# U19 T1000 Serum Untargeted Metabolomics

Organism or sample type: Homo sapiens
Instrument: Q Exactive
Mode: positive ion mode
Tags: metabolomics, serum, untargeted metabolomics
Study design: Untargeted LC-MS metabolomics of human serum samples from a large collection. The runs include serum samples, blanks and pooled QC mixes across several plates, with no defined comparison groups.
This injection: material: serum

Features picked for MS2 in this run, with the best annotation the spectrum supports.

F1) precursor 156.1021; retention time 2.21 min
[139.076 100](C8H11O2+)  [67.055 26](C5H7+)  [95.086 21](C7H11+)  [156.102 20](C8H14NO2+ (precursor))  [106.992 19]  [125.003 16]
[111.081 14](C7H11O+)  [93.070 11](C7H9+)  [97.065 9](C6H9O+)  [140.079 8]  [97.008 6]  [110.072 4]
[113.107 3]  [78.997 3]  [114.091 3]  [111.969 3]  [86.097 3]  [55.055 3]
[58.066 3]  [126.956 2]  [96.089 2]
Identity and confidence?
Composition C8H14NO2+; not identified further.

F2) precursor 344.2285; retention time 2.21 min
[89.060 100](C4H9O2+)  [133.086 57](C6H13O3+)  [327.202 22](C14H31O8+)  [177.113 14](C8H17O4+)  [328.206 4]  [90.063 4]
[134.090 4]  [163.076 3]  [239.150 3]  [283.174 2]
Annotation?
C14H30O8, seen as [M+NH4]+; assigned to heptaethylene glycol, OCCOCCOCCOCCOCCOCCOCCO. Class: Organooxygen compounds.
Chance of each structure for C14H30O8 [M+NH4]+: 0.96 heptaethylene glycol, OCCOCCOCCOCCOCCOCCOCCO; 0.04 none of these

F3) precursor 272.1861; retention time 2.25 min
[272.186 100](C14H26NO4+ (precursor))  [58.066 77](C3H8N+)  [123.117 20](C9H15+)  [90.977 20]  [232.929 10]  [192.139 9](C12H18NO+)
[140.144 8](C9H18N+)  [115.039 8](C5H7O3+)  [133.065 6](C9H9O+)  [81.070 6](C6H9+)  [84.960 5]  [84.081 5](C5H10N+)
[248.901 5]  [174.901 4]  [129.914 4]  [269.940 4]  [173.098 3]  [67.055 3]
[50.064 3]
What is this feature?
C14H26NO4+; most likely C14H25NO4 as [M+H]+. No structure assigned.
Chance of each structure for C14H25NO4 [M+H]+: 0.35 CC1(C)CC(OC(=O)CCCC(=O)O)CC(C)(C)N1; 0.26 COC(=O)CCC(=O)OC1CC(C)(C)NC(C)(C)C1; 0.05 CC(CC(=O)OC1CC(C)(C)NC(C)(C)C1)C(=O)O; 0.34 none of these

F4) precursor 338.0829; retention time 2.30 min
[184.053 100](C9H11ClNO+)  [264.010 32](C9H11ClNO4S+)  [282.020 16](C9H13ClNO5S+)  [186.050 16](C12H10S+•)  [57.070 9](C4H9+)  [338.083 8](C13H21ClNO5S+ (precursor))
[185.056 8]  [266.006 7]  [284.017 4]  [265.014 4]  [167.026 3]
Which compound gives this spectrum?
C13H21ClNO5S+; most likely C13H20ClNO5S as [M+H]+. No structure assigned. Class: Organic sulfuric acids and derivatives.

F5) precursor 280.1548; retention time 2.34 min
[85.029 100](C4H5O2+ acylcarnitine marker)  [280.155 50](C15H22NO4+ (precursor))  [60.081 14](C3H10N+ protonated trimethylamine)  [221.081 9](C12H13O4+)  [91.054 8](C7H7+ benzyl/tropylium)  [86.032 4]
[82.945 3]  [144.102 3](C7H14NO2+)
Best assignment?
[M]+ of Phenylacetyl-carnitine (C15H22NO4); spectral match. C[N+](C)(C)CC(CC(=O)O)OC(=O)Cc1ccccc1

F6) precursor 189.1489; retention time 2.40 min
[71.050 100](C4H7O+)  [171.138 29](C10H19O2+)  [107.086 22](C8H11+)  [85.065 21](C5H9O+)  [125.097 18](C8H13O+)  [67.055 17](C5H7+)
[93.070 17](C7H9+)  [91.892 15]  [135.118 12](C10H15+)  [153.128 11](C10H17O+)  [173.081 10]  [58.066 9]
[81.070 9](C6H9+)  [111.081 9](C7H11O+)  [69.070 9](C5H9+)  [105.963 8]  [153.092 8]  [109.102 7](C8H13+)
[79.055 7](C6H7+)  [72.053 6]  [83.086 6](C6H11+)  [97.065 6](C6H9O+)  [133.040 5]  [121.966 5]
[70.066 5]  [55.055 4](C4H7+)  [65.058 4]
Annotation?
C10H21O3+; most likely C10H20O3 as [M+H]+. No structure assigned.
Chance of each structure for C10H20O3 [M+H]+: 0.06 10-Hydroxydecanoic acid, O=C(O)CCCCCCCCCO; 0.04 2,6-Dimethyl-7-octene-2,3,6-triol, C=CC(C)(O)CCC(O)C(C)(C)O; 0.90 none of these

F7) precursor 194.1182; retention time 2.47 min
[194.118 100](C11H16NO2+ (precursor))  [135.044 45](C8H7O2+)  [138.067 37]  [89.060 23]  [58.066 15](C3H8N+)  [131.951 6]
[110.072 5]  [133.086 5]  [130.017 4]  [172.978 4]  [136.048 3]  [73.029 3](C3H5O2+)
[59.074 3]  [83.930 2]  [102.893 2]  [134.102 2]  [177.103 2]  [126.128 2]
[113.940 2]  [190.831 2]  [109.959 2]  [76.924 2]  [137.060 2]  [72.081 2]
[65.928 2]  [87.930 2]
Best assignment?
Composition C11H16NO2+; not identified further.
Chance of each structure: 0.25 (4-carboxyphenyl)methyl-trimethylazanium, C[N+](C)(C)Cc1ccc(C(=O)O)cc1 as [M]+; 0.19 (3-carboxyphenyl)methyl-trimethylazanium, C[N+](C)(C)Cc1cccc(C(=O)O)c1 as [M]+; 0.06 1,3-Benzodioxolylbutanamine, CCC(N)Cc1ccc2c(c1)OCO2 as [M+H]+; 0.50 none of these

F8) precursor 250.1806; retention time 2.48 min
[232.170 100](C15H22NO+)  [250.181 71](C15H24NO2+ (precursor))  [201.128 29](C14H17O+)  [133.065 28](C9H9O+)  [107.049 23](C7H7O+)  [233.174 11]
[159.081 8]  [202.132 6]  [145.065 6]  [177.056 5]  [213.225 4]  [101.060 4]
[169.097 3]  [173.042 3]  [94.952 3]
What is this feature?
Neutral formula C15H23NO2 ([M+H]+); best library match N,O-Didesvenlafaxine, SMILES CNCC(c1ccc(O)cc1)C1(O)CCCCC1. Compound class: Organooxygen compounds.

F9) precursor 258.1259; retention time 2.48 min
[184.053 100](C9H11ClNO+)  [186.050 19]  [258.126 10](C13H21ClNO2+ (precursor))  [240.115 9](C13H19ClNO+)  [185.056 9]  [57.070 7](C4H9+)
[167.026 5]  [91.892 4]  [97.065 4]  [85.029 3]  [95.018 3]  [107.142 3]
[101.085 2]  [57.085 2]  [107.128 2]
Best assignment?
C13H21ClNO2+; most likely C13H20ClNO2 as [M+H]+. No structure assigned.
Chance of each structure for C13H20ClNO2 [M+H]+: 0.45 CC(NC(C)(C)C)C(O)c1ccc(O)c(Cl)c1; 0.55 none of these

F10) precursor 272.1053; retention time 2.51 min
[254.095 100](C13H17ClNO2+)  [256.092 18]  [255.098 16]  [90.977 12]  [139.031 9](C8H8Cl+)  [182.037 8](C9H9ClNO+)
[184.053 5](C9H11ClNO+)  [166.042 5](C9H9ClN+)  [192.138 4]  [70.066 4]  [232.986 4]  [71.049 3]
[197.079 3]  [248.901 3]  [272.104 3](C13H19ClNO3+ (precursor))  [167.027 3]  [58.066 2]  [84.960 2]
Identity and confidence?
C13H19ClNO3+; most likely C13H18ClNO3 as [M+H]+. No structure assigned.
Chance of each structure for C13H18ClNO3 [M+H]+: 0.12 CC(NC(C)(CO)CO)C(=O)c1cccc(Cl)c1 (in silico); 0.04 CC1NC(C)(CO)COC1(O)c1cccc(Cl)c1 (in silico); 0.03 2-(3-chlorophenyl)-4-hydroxy-3,5,5-trimethylmorpholin-2-ol, CC1N(O)C(C)(C)COC1(O)c1cccc(Cl)c1; 0.81 none of these

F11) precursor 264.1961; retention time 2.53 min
[58.066 100](C3H8N+ dimethyliminium)  [246.186 18](C16H24NO+)  [264.196 18](C16H26NO2+ (precursor))  [107.049 5](C7H7O+)  [133.065 3](C9H9O+)  [247.189 3]
[201.128 3](C14H17O+)  [59.069 3]
Best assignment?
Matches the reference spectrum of Desvenlafaxine. Formula C16H25NO2, ion [M+H]+, structure CN(C)CC(c1ccc(O)cc1)C1(O)CCCCC1. Stereochemistry is not determined. Compound class: Organooxygen compounds.

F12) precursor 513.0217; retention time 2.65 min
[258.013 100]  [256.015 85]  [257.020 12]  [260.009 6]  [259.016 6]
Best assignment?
No annotation.

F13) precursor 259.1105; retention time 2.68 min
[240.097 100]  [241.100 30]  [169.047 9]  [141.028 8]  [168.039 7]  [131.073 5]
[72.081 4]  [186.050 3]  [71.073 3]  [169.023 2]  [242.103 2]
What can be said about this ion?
No confident match or formula.

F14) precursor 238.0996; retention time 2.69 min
[238.100 100](C13H17ClNO+ (precursor))  [167.050 14](C9H10ClN+•)  [139.031 13](C8H8Cl+)  [166.042 8](C9H9ClN+)  [131.073 7](C9H9N+•)  [72.081 6](C4H10N+)
[71.073 5]  [167.026 3](C9H8ClO+)  [55.055 2](C4H7+)  [182.037 2](C9H9ClNO+)  [220.089 2](C13H15ClN+)  [169.047 2]
[184.053 2](C9H11ClNO+)  [141.028 1]  [132.081 1](C9H10N+)  [70.065 1](C4H8N+)  [56.050 1](C3H6N+)  [91.892 1]
[168.053 1]  [140.035 1]  [73.065 1]  [168.039 1]  [151.032 1]  [185.121 1]
Best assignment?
Neutral formula C13H18ClNO2 ([M+H-H2O]+); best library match Radafaxine, SMILES CC1NC(C)(C)COC1(O)c1cccc(Cl)c1. Class: Oxazinanes.

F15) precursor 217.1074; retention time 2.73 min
[155.071 100](C8H11O3+)  [173.081 98](C8H13O4+)  [217.107 75](C10H17O5+ (precursor))  [111.044 69](C6H7O2+)  [129.055 18](C6H9O3+)  [83.049 16](C5H7O+)
[101.060 15](C5H9O2+)  [89.060 13](C4H9O2+)  [199.097 11](C10H15O4+)  [80.948 10]  [174.085 9]  [156.074 8]
[55.055 7](C4H7+)  [127.076 5](C7H11O2+)  [112.048 5]  [85.065 4]  [83.086 3]  [82.945 3]
[90.977 3]  [89.023 3]  [113.060 3]
Annotation?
Composition C10H17O5+; not identified further.

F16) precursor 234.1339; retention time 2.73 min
[217.107 100](C10H17O5+)  [173.081 48](C8H13O4+)  [155.071 34](C8H11O3+)  [111.044 24](C6H7O2+)  [218.111 13]  [199.097 6](C10H15O4+)
[129.055 6](C6H9O3+)  [89.060 4](C4H9O2+)  [174.085 4]  [101.060 3]  [156.074 3]  [83.049 2]
[55.055 2]
What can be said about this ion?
Composition C10H20NO5+; not identified further.

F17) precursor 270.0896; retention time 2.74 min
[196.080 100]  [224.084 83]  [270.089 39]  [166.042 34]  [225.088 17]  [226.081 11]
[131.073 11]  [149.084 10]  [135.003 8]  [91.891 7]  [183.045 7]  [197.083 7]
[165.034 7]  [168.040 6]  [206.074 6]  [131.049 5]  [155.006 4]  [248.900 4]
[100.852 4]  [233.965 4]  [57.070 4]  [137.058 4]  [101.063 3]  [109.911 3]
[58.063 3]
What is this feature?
No confident match or formula.

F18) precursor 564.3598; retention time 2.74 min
[89.060 100](C4H9O2+)  [133.086 35](C6H13O3+)  [87.044 15](C4H7O2+)  [375.760 9]  [359.128 8]  [185.118 8](C10H17O3+)
[346.253 8]  [241.191 7]
Which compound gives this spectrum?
C24H50O13, seen as [M+NH4]+; assigned to dodecaethylene glycol, OCCOCCOCCOCCOCCOCCOCCOCCOCCOCCOCCOCCO. Class: Organooxygen compounds.
Chance of each structure for C24H50O13 [M+NH4]+: 0.93 dodecaethylene glycol, OCCOCCOCCOCCOCCOCCOCCOCCOCCOCCOCCOCCO; 0.07 none of these

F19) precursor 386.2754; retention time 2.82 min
[89.060 100](C4H9O2+)  [163.039 71]  [133.086 44](C6H13O3+)  [59.050 42](C3H7O+)  [176.082 36]  [147.102 23](C7H15O3+)
[103.076 23](C5H11O2+)  [195.066 16]  [148.051 14]  [250.045 13]  [358.143 9]  [101.060 8](C5H9O2+)
[177.085 7]  [148.106 6]  [191.129 6](C9H19O4+)  [168.058 6]  [369.249 6](C17H37O8+)  [203.090 6]
[362.263 5]  [166.043 5]  [223.100 5]  [248.935 5]  [317.202 5]  [98.087 5]
[119.115 4]  [244.273 4]  [110.118 4]
Annotation?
C17H40NO8+; most likely C17H36O8 as [M+NH4]+. No structure assigned. Class: Organooxygen compounds.
Chance of each structure for C17H36O8 [M+NH4]+: 0.19 1,3-bis[2-[2-(2-methoxyethoxy)ethoxy]ethoxy]propane, COCCOCCOCCOCCCOCCOCCOCCOC; 0.05 CCOCCOCCOCCOCCOCCOCCOCCOC; 0.04 COCCOCCOCCOCC(C)COCCOCCOCCO; 0.72 none of these

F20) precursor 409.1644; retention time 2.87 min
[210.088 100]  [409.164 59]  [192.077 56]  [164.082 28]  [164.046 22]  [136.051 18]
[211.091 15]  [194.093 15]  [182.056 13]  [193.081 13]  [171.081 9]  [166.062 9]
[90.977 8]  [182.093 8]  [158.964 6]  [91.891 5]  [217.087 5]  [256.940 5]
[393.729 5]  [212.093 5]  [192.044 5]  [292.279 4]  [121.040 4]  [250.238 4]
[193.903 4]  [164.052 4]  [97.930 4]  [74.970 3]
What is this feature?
Unassigned.

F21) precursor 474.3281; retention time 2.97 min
[89.060 100](C4H9O2+)  [133.086 51](C6H13O3+)  [59.050 35](C3H7O+)  [147.102 16](C7H15O3+)  [103.076 15](C5H11O2+)  [87.044 13](C4H7O2+)
[177.112 11](C8H17O4+)  [191.129 9](C9H19O4+)  [266.730 8]  [408.914 8]  [307.365 8]  [143.007 7]
[144.833 7]  [328.104 7]  [162.928 7]  [458.035 7]  [198.764 6]  [56.921 6]
[55.030 5]
What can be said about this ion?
C21H48NO10+; most likely C21H44O10 as [M+NH4]+. No structure assigned. Class: Organooxygen compounds.
Chance of each structure for C21H44O10 [M+NH4]+: 0.12 CCOCCOCCOCCOCCOCCOCCOCCOCCOCCOC; 0.88 none of these

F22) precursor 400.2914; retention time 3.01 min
[89.060 100](C4H9O2+)  [59.050 93](C3H7O+)  [103.075 59](C5H11O2+)  [133.086 33](C6H13O3+)  [147.102 31](C7H15O3+)  [101.060 15](C5H9O2+)
[383.264 13](C18H39O8+)  [91.891 12]  [87.044 8](C4H7O2+)  [161.118 8](C8H17O3+)  [267.180 8]  [104.079 6]
[80.948 6]  [76.095 6]  [129.055 6](C6H9O3+)  [117.091 6](C6H13O2+)  [329.398 6]  [122.071 6]
[71.093 5]  [70.898 5]  [68.015 5]
Best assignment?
C18H42NO8+; most likely C18H38O8 as [M+NH4]+. No structure assigned. Class: Organooxygen compounds.
